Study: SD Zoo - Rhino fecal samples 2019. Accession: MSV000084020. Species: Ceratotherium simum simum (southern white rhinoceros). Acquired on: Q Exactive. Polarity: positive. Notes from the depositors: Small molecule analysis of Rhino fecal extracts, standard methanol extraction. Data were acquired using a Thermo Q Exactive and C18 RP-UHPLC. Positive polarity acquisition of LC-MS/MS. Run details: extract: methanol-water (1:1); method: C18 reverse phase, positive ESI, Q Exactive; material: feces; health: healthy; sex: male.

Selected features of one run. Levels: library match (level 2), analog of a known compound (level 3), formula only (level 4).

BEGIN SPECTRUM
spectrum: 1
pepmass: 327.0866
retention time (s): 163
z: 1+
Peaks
327.086; 0.24 "C18H15O6+ precursor" / 309.167; 0.08 / 309.076; 0.25 "C18H13O5+ (H2O lost)" / 282.085; 0.16 /
281.080; 1.00 "C17H13O4+ (CH2O2 lost)" / 270.115; 0.09 / 265.086; 0.09 "C17H13O3+ (CH2O3 lost)" / 263.070; 0.76 "C17H11O3+ (CH2O2 + H2O lost)" /
253.087; 0.15 "C16H13O3+ (C2H2O3 lost)" / 227.949; 0.07 / 219.080; 0.08 / 217.049; 0.12 "C12H9O4+" /
123.044; 0.19 "C7H7O2+" / 107.049; 0.18 "C7H7O+" / 53.921; 0.06
END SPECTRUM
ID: Ion C18H15O6+, likely [M+H]+ of C18H14O6; structure open.

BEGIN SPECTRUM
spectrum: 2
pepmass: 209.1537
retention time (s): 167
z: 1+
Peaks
209.153; 0.29 "C13H21O2+ precursor" / 191.143; 0.22 "C13H19O+ (H2O lost)" / 191.107; 0.13 / 163.148; 1.00 "C12H19+ (CH2O2 lost)" /
153.091; 0.20 "C9H13O2+ (C4H8 lost)" / 149.097; 0.12 "C10H13O+ (C3H8O lost)" / 149.060; 0.10 / 139.076; 0.26 "C8H11O2+ (C5H10 lost)" /
135.117; 0.18 "C10H15+ (C3H6O2 lost)" / 131.086; 0.13 "C10H11+ (C3H10O2 lost)" / 125.060; 0.17 "C7H9O2+ (C6H12 lost)" / 121.101; 0.39 "C9H13+ (C4H8O2 lost)" /
109.101; 0.23 "C8H13+" / 107.086; 0.95 "C8H11+" / 95.086; 0.27 "C7H11+" / 93.070; 0.35 "C7H9+" /
83.086; 0.25 "C6H11+" / 81.070; 0.17 "C6H9+" / 79.055; 0.14 "C6H7+" / 69.070; 0.16 "C5H9+" /
57.070; 0.20 "C4H9+" / 55.055; 0.10 "C4H7+"
END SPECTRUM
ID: Ion formula C13H21O2+; adduct and structure open.

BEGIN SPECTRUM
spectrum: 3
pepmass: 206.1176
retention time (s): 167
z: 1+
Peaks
206.118; 1.00 "C12H16NO2+ precursor" / 189.127; 0.06 / 189.055; 0.05 / 188.105; 0.08 /
188.070; 0.08 / 178.086; 0.09 "C10H12NO2+ (C2H4 lost)" / 163.111; 0.05 "C11H15O+ (HNCO lost)" / 163.099; 0.18 "C10H13NO+•" /
161.060; 0.15 "C10H9O2+ (C2H7N lost)" / 161.047; 0.05 / 160.076; 0.06 "C10H10NO+ (C2H6O lost)" / 147.117; 0.11 "C11H15+ (CHNO2 lost)" /
147.080; 0.06 "C10H11O+ (C2H5NO lost)" / 146.060; 0.08 "C9H8NO+ (C3H8O lost)" / 145.102; 0.05 "C11H13+ (CH3NO2 lost)" / 119.086; 0.10 "C9H11+ (C3H5NO2 lost)" /
118.073; 0.04 / 118.065; 0.10 "C8H8N+ (C4H8O2 lost)" / 107.086; 0.04 "C8H11+ (C4H5NO2 lost)" / 105.070; 0.06 "C8H9+" /
84.028; 0.04 / 61.916; 0.03
END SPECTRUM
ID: Best ion formula, uncertain: C12H16NO2+.

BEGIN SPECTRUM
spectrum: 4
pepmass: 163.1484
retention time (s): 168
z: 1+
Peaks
163.148; 0.77 "C12H19+ precursor" / 145.101; 0.04 / 139.982; 0.11 / 136.076; 0.33 /
135.117; 0.22 "C10H15+ (C2H4 lost)" / 135.081; 0.04 / 135.044; 0.04 / 121.101; 0.46 "C9H13+ (C3H6 lost)" /
116.966; 0.03 / 113.964; 0.04 / 108.089; 0.04 / 107.086; 1.00 "C8H11+ (C4H8 lost)" /
105.070; 0.05 "C8H9+ (C4H10 lost)" / 95.086; 0.16 "C7H11+ (C5H8 lost)" / 93.070; 0.42 "C7H9+ (C5H10 lost)" / 91.054; 0.07 "C7H7+ (C5H12 lost)" /
83.086; 0.06 "C6H11+ (C6H8 lost)" / 81.070; 0.16 "C6H9+ (C6H10 lost)" / 79.054; 0.11 "C6H7+ (C6H12 lost)" / 69.070; 0.16 "C5H9+ (C7H10 lost)" /
57.070; 0.05 "C4H9+" / 55.055; 0.04 "C4H7+"
END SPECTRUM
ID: Ion formula C12H19+; adduct and structure open.

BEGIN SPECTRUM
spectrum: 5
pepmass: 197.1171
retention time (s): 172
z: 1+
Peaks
197.117; 0.91 "C11H17O3+ precursor" / 179.107; 1.00 "C11H15O2+ (H2O lost)" / 173.169; 0.06 / 162.943; 0.07 /
161.096; 0.27 "C11H13O+ (2 H2O lost)" / 151.112; 0.08 "C10H15O+ (CH2O2 lost)" / 142.034; 0.10 / 137.096; 0.13 "C9H13O+ (C2H4O2 lost)" /
135.117; 0.54 "C10H15+ (CH2O3 lost)" / 133.101; 0.37 "C10H13+ (CH2O2 + H2O lost)" / 109.101; 0.10 "C8H13+ (C3H4O3 lost)" / 109.065; 0.10 "C7H9O+ (C4H8O2 lost)" /
107.086; 0.34 "C8H11+ (C3H6O3 lost)" / 105.070; 0.11 "C8H9+ (C3H8O3 lost)" / 95.086; 0.07 "C7H11+" / 95.049; 0.06 "C6H7O+" /
93.070; 0.11 "C7H9+" / 91.054; 0.54 "C7H7+" / 81.033; 0.05 / 79.054; 0.05 "C6H7+" /
70.065; 0.05 / 56.965; 0.13
END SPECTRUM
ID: Putatively Loliolide (C11H16O3, [M+H]+): CC1(C)CC(O)CC2(C)OC(=O)C=C12. (Organoheterocyclic compounds / Benzofurans)

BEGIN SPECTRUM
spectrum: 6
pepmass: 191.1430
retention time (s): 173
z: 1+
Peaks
191.143; 1.00 "C13H19O+ precursor" / 173.133; 0.44 "C13H17+ (H2O lost)" / 173.071; 0.11 / 163.148; 0.34 "C12H19+ (CO lost)" /
149.133; 0.07 "C11H17+ (C2H2O lost)" / 149.096; 0.09 "C10H13O+ (C3H6 lost)" / 147.117; 0.08 "C11H15+ (C2H4O lost)" / 145.101; 0.18 "C11H13+ (C2H6O lost)" /
135.117; 0.18 "C10H15+ (C3H4O lost)" / 135.080; 0.07 "C9H11O+ (C4H8 lost)" / 133.101; 0.12 "C10H13+ (C3H6O lost)" / 131.086; 0.23 "C10H11+ (C3H8O lost)" /
121.101; 0.28 "C9H13+ (C4H6O lost)" / 119.086; 0.13 "C9H11+ (C4H8O lost)" / 117.070; 0.06 "C9H9+ (C4H10O lost)" / 107.086; 0.53 "C8H11+ (C5H8O lost)" /
105.070; 0.13 "C8H9+ (C5H10O lost)" / 95.086; 0.14 "C7H11+ (C6H8O lost)" / 93.070; 0.22 "C7H9+ (C6H10O lost)" / 81.070; 0.16 "C6H9+" /
79.055; 0.05 "C6H7+" / 69.070; 0.08 "C5H9+"
END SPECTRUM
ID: Ion formula C13H19O+; adduct and structure open.

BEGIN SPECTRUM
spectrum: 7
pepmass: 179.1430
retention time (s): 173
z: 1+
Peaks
179.143; 0.69 "C12H19O+ precursor" / 162.136; 0.07 / 161.133; 1.00 "C12H17+ (H2O lost)" / 161.097; 0.11 /
137.096; 0.09 "C9H13O+ (C3H6 lost)" / 135.117; 0.04 "C10H15+ (C2H4O lost)" / 133.101; 0.27 "C10H13+ (C2H6O lost)" / 123.080; 0.12 "C8H11O+ (C4H8 lost)" /
122.105; 0.07 / 121.101; 0.99 "C9H13+ (C3H6O lost)" / 120.089; 0.04 / 119.086; 0.62 "C9H11+ (C3H8O lost)" /
109.101; 0.10 "C8H13+ (C4H6O lost)" / 109.065; 0.05 "C7H9O+ (C5H10 lost)" / 107.086; 0.18 "C8H11+ (C4H8O lost)" / 105.070; 0.33 "C8H9+ (C4H10O lost)" /
95.086; 0.11 "C7H11+ (C5H8O lost)" / 93.070; 0.19 "C7H9+ (C5H10O lost)" / 91.054; 0.08 "C7H7+ (C5H12O lost)" / 81.070; 0.14 "C6H9+ (C6H10O lost)" /
69.070; 0.04 "C5H9+" / 56.965; 0.04
END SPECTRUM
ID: Ion formula C12H19O+; adduct and structure open.

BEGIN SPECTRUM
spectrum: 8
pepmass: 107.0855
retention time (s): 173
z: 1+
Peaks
107.086; 1.00 "C8H11+ precursor" / 105.070; 0.38 / 97.008; 0.09 / 95.049; 0.07 /
92.062; 0.03 / 91.054; 0.90 "C7H7+ (CH4 lost)" / 85.007; 0.04 / 80.058; 0.04 /
79.054; 0.50 "C6H7+ (C2H4 lost)" / 67.055; 0.05 "C5H7+ (C3H4 lost)" / 65.039; 0.07 "C5H5+ (C3H6 lost)" / 53.039; 0.03
END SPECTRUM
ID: Ion formula C8H11+; adduct and structure open. May be an in-source fragment.

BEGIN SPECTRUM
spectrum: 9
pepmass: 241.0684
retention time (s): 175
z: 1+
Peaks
241.068; 0.83 "C9H14NaO6+ precursor" / 182.051; 0.03 / 181.047; 1.00 "C7H10NaO4+ (C2H4O2 lost)" / 159.065; 0.33 "C7H11O4+ (C2H3NaO2 lost)" /
83.011; 0.04
END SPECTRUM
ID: [M+Na]+ of C9H14O6: triacetin, CC(=O)OCC(COC(C)=O)OC(C)=O. Likely class: Glycerolipids.
Ranked candidates for C9H14O6 [M+Na]+: triacetin, CC(=O)OCC(COC(C)=O)OC(C)=O, p=90% | other, p=10%

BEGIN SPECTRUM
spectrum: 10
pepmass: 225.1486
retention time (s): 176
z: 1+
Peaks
225.148; 0.51 "C13H21O3+ precursor" / 207.137; 0.12 "C13H19O2+ (H2O lost)" / 189.127; 0.08 "C13H17O+ (2 H2O lost)" / 179.143; 0.28 "C12H19O+ (CH2O2 lost)" /
163.148; 0.06 "C12H19+ (CH2O3 lost)" / 163.075; 0.04 / 162.136; 0.05 / 161.133; 1.00 "C12H17+ (CH2O2 + H2O lost)" /
151.075; 0.03 "C9H11O2+ (C4H10O lost)" / 133.101; 0.05 "C10H13+ (C3H8O3 lost)" / 125.071; 0.05 / 121.101; 0.26 "C9H13+" /
119.086; 0.42 "C9H11+" / 109.101; 0.05 / 107.086; 0.09 "C8H11+" / 105.070; 0.15 "C8H9+" /
95.086; 0.13 "C7H11+" / 93.070; 0.05 "C7H9+" / 91.054; 0.04 "C7H7+" / 81.070; 0.06 /
71.049; 0.04
END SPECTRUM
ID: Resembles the [M+H]+ spectrum of Lychnopholic acid (C=C1CCC=C(C(=O)O)CC(O)C2C1CC2(C)C, m/z 251.1642); the precursor differs by -C2H2. (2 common, 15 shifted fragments) So [M+H]+ of C13H20O3. The formula is firmer than the structure.

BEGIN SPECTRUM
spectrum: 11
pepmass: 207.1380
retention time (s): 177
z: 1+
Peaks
207.138; 0.46 "C13H19O2+ precursor" / 189.127; 0.32 "C13H17O+ (H2O lost)" / 165.127; 0.10 "C11H17O+ (C2H2O lost)" / 163.075; 0.16 "C10H11O2+ (C3H8 lost)" /
162.135; 0.07 / 161.133; 1.00 "C12H17+ (CH2O2 lost)" / 161.096; 0.11 "C11H13O+ (C2H6O lost)" / 161.060; 0.17 /
149.060; 0.07 "C9H9O2+ (C4H10 lost)" / 147.117; 0.22 "C11H15+ (C2H4O2 lost)" / 147.080; 0.10 "C10H11O+ (C3H8O lost)" / 133.101; 0.18 "C10H13+ (C3H6O2 lost)" /
121.101; 0.27 "C9H13+ (C4H6O2 lost)" / 119.086; 0.54 "C9H11+ (C4H8O2 lost)" / 109.065; 0.07 "C7H9O+ (C6H10O lost)" / 107.085; 0.20 "C8H11+" /
105.070; 0.26 "C8H9+" / 95.086; 0.12 "C7H11+" / 93.070; 0.13 "C7H9+" / 81.070; 0.09 "C6H9+" /
71.050; 0.06 "C4H7O+" / 69.070; 0.09 "C5H9+"
END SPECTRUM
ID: Ion formula C13H19O2+; adduct and structure open.

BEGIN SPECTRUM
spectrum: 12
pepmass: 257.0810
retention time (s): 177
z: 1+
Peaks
257.081; 1.00 "C15H13O4+ precursor" / 239.071; 0.26 "C15H11O3+ (H2O lost)" / 229.086; 0.19 "C14H13O3+ (CO lost)" / 215.070; 0.26 "C13H11O3+ (C2H2O lost)" /
211.075; 0.40 "C14H11O2+ (CH2O2 lost)" / 209.995; 0.06 / 187.075; 0.15 "C12H11O2+ (C3H2O2 lost)" / 147.044; 0.53 "C9H7O2+" /
140.068; 0.41 / 135.044; 0.13 "C8H7O2+" / 119.049; 0.32 "C8H7O+" / 107.049; 0.07 "C7H7O+" /
91.054; 0.11 "C7H7+" / 72.081; 0.06
END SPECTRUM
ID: Ion formula C15H13O4+; adduct and structure open.

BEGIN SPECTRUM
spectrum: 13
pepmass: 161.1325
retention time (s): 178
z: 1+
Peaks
161.133; 1.00 "C12H17+ precursor" / 133.101; 0.27 "C10H13+ (C2H4 lost)" / 133.065; 0.02 / 120.089; 0.02 /
119.086; 0.62 "C9H11+ (C3H6 lost)" / 105.070; 0.41 "C8H9+ (C4H8 lost)" / 95.085; 0.03 "C7H11+ (C5H6 lost)" / 93.070; 0.03 "C7H9+ (C5H8 lost)" /
91.054; 0.07 "C7H7+ (C5H10 lost)" / 84.960; 0.03 / 81.070; 0.08 "C6H9+ (C6H8 lost)" / 72.081; 0.02 /
69.070; 0.03 "C5H9+ (C7H8 lost)" / 55.055; 0.03 "C4H7+"
END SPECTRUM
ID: Ion formula C12H17+; adduct and structure open.

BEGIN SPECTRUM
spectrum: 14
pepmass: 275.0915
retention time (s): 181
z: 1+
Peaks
257.082; 0.06 "C15H13O4+ (H2O lost)" / 230.089; 0.08 / 229.086; 1.00 "C14H13O3+ (CH2O2 lost)" / 215.070; 0.04 /
211.075; 0.07 "C14H11O2+ (CH2O2 + H2O lost)" / 183.081; 0.05 "C13H11O+ (C2H4O4 lost)" / 147.044; 0.03 / 135.044; 0.36 "C8H7O2+" /
119.049; 0.16 "C8H7O+" / 111.044; 0.04 / 107.049; 0.14 "C7H7O+" / 91.054; 0.06 "C7H7+"
END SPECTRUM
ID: Ion C15H15O5+, likely [M+H]+ of C15H14O5; structure open. Likely class: Stilbenes.

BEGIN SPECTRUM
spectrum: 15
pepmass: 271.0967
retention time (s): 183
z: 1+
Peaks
271.095; 0.38 "C16H15O4+ precursor" / 253.087; 0.21 "C16H13O3+ (H2O lost)" / 225.091; 1.00 "C15H13O2+ (CH2O2 lost)" / 210.068; 0.20 "C14H10O2+•" /
207.081; 0.25 "C15H11O+ (CH2O2 + H2O lost)" / 197.095; 0.16 "C14H13O+ (C2H2O3 lost)" / 179.085; 0.17 "C14H11+ (C2H4O4 lost)" / 133.065; 0.09 "C9H9O+" /
131.049; 0.10 "C9H7O+" / 123.043; 0.07 / 107.049; 0.14 "C7H7O+" / 95.085; 0.07
END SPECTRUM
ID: Ion C16H15O4+, likely [M+H]+ of C16H14O4; structure open.
Ranked candidates for C16H14O4 [M+H]+: 2-(6-hydroxy-9H-xanthen-3-yl)propanoic acid, CC(C(=O)O)c1ccc2c(c1)Oc1cc(O)ccc1C2, p=15% | O=C(O)Cc1cc(O)cc(C=Cc2ccc(O)cc2)c1, p=8% | 2-[3-(3-hydroxybenzoyl)phenyl]propanoic acid, CC(C(=O)O)c1cccc(C(=O)c2cccc(O)c2)c1, p=3% | other, p=74%

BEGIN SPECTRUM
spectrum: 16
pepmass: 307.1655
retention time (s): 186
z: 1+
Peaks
289.182; 0.04 / 289.145; 0.04 / 182.081; 0.22 "C9H12NO3+" / 170.082; 0.04 "C8H12NO3+" /
165.073; 0.04 / 164.071; 1.00 "C9H10NO2+" / 152.071; 0.12 "C8H10NO2+" / 140.918; 0.03 /
138.092; 0.26 "C8H12NO+" / 136.076; 0.11 "C8H10NO+" / 126.092; 0.05 "C7H12NO+"
END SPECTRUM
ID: Ion formula C16H23N2O4+; adduct and structure open.

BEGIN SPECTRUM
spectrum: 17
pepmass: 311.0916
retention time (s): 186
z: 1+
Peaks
311.088; 0.07 "C18H15O5+ precursor" / 294.084; 0.04 / 293.172; 0.04 / 293.081; 0.32 "C18H13O4+ (H2O lost)" /
283.095; 0.03 / 275.070; 0.05 "C18H11O3+ (2 H2O lost)" / 267.158; 0.09 / 266.089; 0.08 /
265.086; 0.89 "C17H13O3+ (CH2O2 lost)" / 249.091; 0.08 "C17H13O2+ (CH2O3 lost)" / 248.080; 0.08 / 247.076; 1.00 "C17H11O2+ (CH2O2 + H2O lost)" /
237.091; 0.08 "C16H13O2+ (C2H2O3 lost)" / 221.097; 0.06 "C16H13O+ (C2H2O4 lost)" / 219.081; 0.03 / 145.065; 0.05 "C10H9O+" /
121.028; 0.04 / 107.049; 0.15 "C7H7O+"
END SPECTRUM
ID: Ion C18H15O5+, likely [M+H]+ of C18H14O5; structure open.

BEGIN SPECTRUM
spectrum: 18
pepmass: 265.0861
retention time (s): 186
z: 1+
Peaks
265.085; 0.35 "C17H13O3+ precursor" / 248.080; 0.07 / 247.076; 1.00 "C17H11O2+ (H2O lost)" / 237.091; 0.09 "C16H13O2+ (CO lost)" /
219.081; 0.03
END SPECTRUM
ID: Ion formula C17H13O3+; adduct and structure open.

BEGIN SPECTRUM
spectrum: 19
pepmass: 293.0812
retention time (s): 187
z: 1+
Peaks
293.081; 1.00 "C18H13O4+ precursor" / 276.077; 0.09 / 275.070; 0.31 "C18H11O3+ (H2O lost)" / 265.086; 0.31 "C17H13O3+ (CO lost)" /
248.080; 0.06 / 247.101; 0.05 / 247.076; 0.92 "C17H11O2+ (CH2O2 lost)" / 237.091; 0.07 "C16H13O2+ (C2O2 lost)" /
235.094; 0.03 / 219.080; 0.09 "C16H11O+ (C2H2O3 lost)" / 95.086; 0.04
END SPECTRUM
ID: Ion formula C18H13O4+; adduct and structure open.

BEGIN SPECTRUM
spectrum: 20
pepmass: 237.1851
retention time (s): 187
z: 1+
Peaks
237.185; 0.57 "C15H25O2+ precursor" / 219.175; 0.12 "C15H23O+ (H2O lost)" / 219.082; 0.07 / 177.164; 0.17 "C13H21+ (C2H4O2 lost)" /
177.127; 0.06 "C12H17O+ (C3H8O lost)" / 163.112; 0.07 "C11H15O+ (C4H10O lost)" / 159.117; 0.07 "C12H15+ (C3H10O2 lost)" / 137.132; 0.21 "C10H17+" /
135.117; 0.07 "C10H15+" / 133.101; 0.06 "C10H13+" / 123.117; 0.33 "C9H15+" / 121.101; 0.40 "C9H13+" /
109.101; 0.83 "C8H13+" / 107.086; 0.20 "C8H11+" / 95.086; 1.00 "C7H11+" / 93.070; 0.06 "C7H9+" /
83.086; 0.08 "C6H11+" / 81.070; 0.31 "C6H9+" / 69.070; 0.06 "C5H9+" / 67.055; 0.10 "C5H7+" /
57.070; 0.06 "C4H9+" / 55.055; 0.08 "C4H7+"
END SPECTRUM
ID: Ion C15H25O2+, likely [M+H]+ of C15H24O2; structure open.

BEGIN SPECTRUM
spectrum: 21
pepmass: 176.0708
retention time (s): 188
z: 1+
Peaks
176.070; 0.16 "C10H10NO2+ precursor" / 157.102; 0.04 / 147.117; 0.03 / 145.029; 0.04 "C9H5O2+ (CH5N lost)" /
142.028; 0.09 / 141.021; 0.03 / 133.101; 0.04 / 132.039; 0.03 /
131.086; 0.04 / 131.068; 0.04 / 130.065; 1.00 "C9H8N+ (CH2O2 lost)" / 119.086; 0.04 /
105.070; 0.04 "C8H9+ (C2HNO2 lost)" / 91.054; 0.04 "C7H7+ (C3H3NO2 lost)"
END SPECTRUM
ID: Ion C10H10NO2+, likely [M+H]+ of C10H9NO2; structure open. Likely class: Indoles and derivatives.
Ranked candidates for C10H9NO2 [M+H]+: Indole-3-acetic acid, O=C(O)Cc1c[nH]c2ccccc12, p=37% | 1,2-dihydroquinoline-2-carboxylic acid, O=C(O)C1C=Cc2ccccc2N1, p=4% | other, p=59%

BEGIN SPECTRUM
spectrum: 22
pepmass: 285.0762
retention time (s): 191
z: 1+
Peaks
285.076; 1.00 "C16H13O5+ precursor" / 268.070; 0.04 / 267.102; 0.40 / 267.066; 0.56 "C16H11O4+ (H2O lost)" /
249.092; 0.16 / 239.107; 0.13 / 239.070; 0.09 "C15H11O3+ (CH2O2 lost)" / 238.094; 0.04 /
225.091; 0.26 / 221.097; 0.07 / 211.076; 0.19 "C14H11O2+ (C2H2O3 lost)" / 207.080; 0.05 "C15H11O+ (CH2O4 lost)" /
193.065; 0.10 "C14H9O+ (C2H4O4 lost)" / 183.081; 0.13 "C13H11O+" / 178.027; 0.06 / 169.065; 0.06 "C12H9O+" /
165.070; 0.15 "C13H9+" / 155.085; 0.04 "C12H11+" / 147.044; 0.07 "C9H7O2+" / 145.065; 0.10 "C10H9O+" /
119.049; 0.04 "C8H7O+" / 107.049; 0.23 "C7H7O+"
END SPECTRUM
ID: Ion formula C16H13O5+; adduct and structure open.
Ranked candidates for C16H12O5 [M+H]+: brazilein, O=C1C=C2CC3(O)COc4cc(O)ccc4C3=C2C=C1O, p=15% | other, p=85%

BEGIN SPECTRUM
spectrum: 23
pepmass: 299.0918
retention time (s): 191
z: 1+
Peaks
299.092; 0.58 "C17H15O5+ precursor" / 281.081; 0.15 "C17H13O4+ (H2O lost)" / 271.097; 0.06 "C16H15O4+ (CO lost)" / 257.081; 0.33 "C15H13O4+ (C2H2O lost)" /
254.090; 0.08 / 253.086; 1.00 "C16H13O3+ (CH2O2 lost)" / 235.076; 0.06 "C16H11O2+ (CH2O2 + H2O lost)" / 225.091; 0.26 "C15H13O2+ (C2H2O3 lost)" /
211.075; 0.08 "C14H11O2+ (C3H4O3 lost)" / 207.081; 0.05 "C15H11O+ (C2H4O4 lost)" / 159.045; 0.03 / 131.050; 0.03 /
107.049; 0.03
END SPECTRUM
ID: Ion formula C17H15O5+; adduct and structure open.

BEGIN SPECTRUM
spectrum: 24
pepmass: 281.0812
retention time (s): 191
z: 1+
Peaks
281.080; 0.13 "C17H13O4+ precursor" / 264.074; 0.06 / 263.071; 0.94 "C17H11O3+ (H2O lost)" / 253.086; 0.49 "C16H13O3+ (CO lost)" /
238.095; 0.07 / 237.091; 1.00 "C16H13O2+ (CO2 lost)" / 235.076; 0.15 "C16H11O2+ (CH2O2 lost)" / 229.076; 0.05 /
225.093; 0.08 / 220.085; 0.07 / 219.081; 0.87 "C16H11O+ (CH2O3 lost)" / 209.096; 0.16 "C15H13O+ (C2O3 lost)" /
207.081; 0.07 "C15H11O+ (C2H2O3 lost)" / 194.073; 0.05 / 191.086; 0.24 "C15H11+ (C2H2O4 lost)" / 181.065; 0.07 "C13H9O+" /
159.044; 0.05 "C10H7O2+" / 144.057; 0.20 "C10H8O+•" / 143.049; 0.09 "C10H7O+" / 131.049; 0.05 "C9H7O+" /
115.054; 0.06 "C9H7+" / 107.049; 0.07 "C7H7O+"
END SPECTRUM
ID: Ion formula C17H13O4+; adduct and structure open. Likely class: Naphthalenes.

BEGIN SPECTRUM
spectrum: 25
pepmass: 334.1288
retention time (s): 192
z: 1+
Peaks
317.103; 0.03 / 300.096; 0.09 / 299.092; 0.82 "C17H15O5+ (H2O + NH3 lost)" / 281.081; 0.08 "C17H13O4+ (2 H2O + NH3 lost)" /
272.099; 0.09 / 271.097; 1.00 "C16H15O4+ (CH5NO2 lost)" / 257.081; 0.24 "C15H13O4+ (C2H7NO2 lost)" / 254.089; 0.06 /
253.086; 0.57 "C16H13O3+ (CH7NO3 lost)" / 225.091; 0.47 "C15H13O2+" / 225.071; 0.04 / 197.096; 0.04 "C14H13O+" /
145.065; 0.04 / 123.044; 0.03
END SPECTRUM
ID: Ion C17H20NO6+, likely [M+NH4]+ of C17H16O6; structure open.
Ranked candidates for C17H16O6 [M+NH4]+: O=C(O)Cc1cc(Cc2ccc(O)c(CC(=O)O)c2)ccc1O, p=20% | O=C(O)CCc1ccc(O)c(-c2cc(CC(=O)O)ccc2O)c1 (in silico), p=4% | other, p=76%
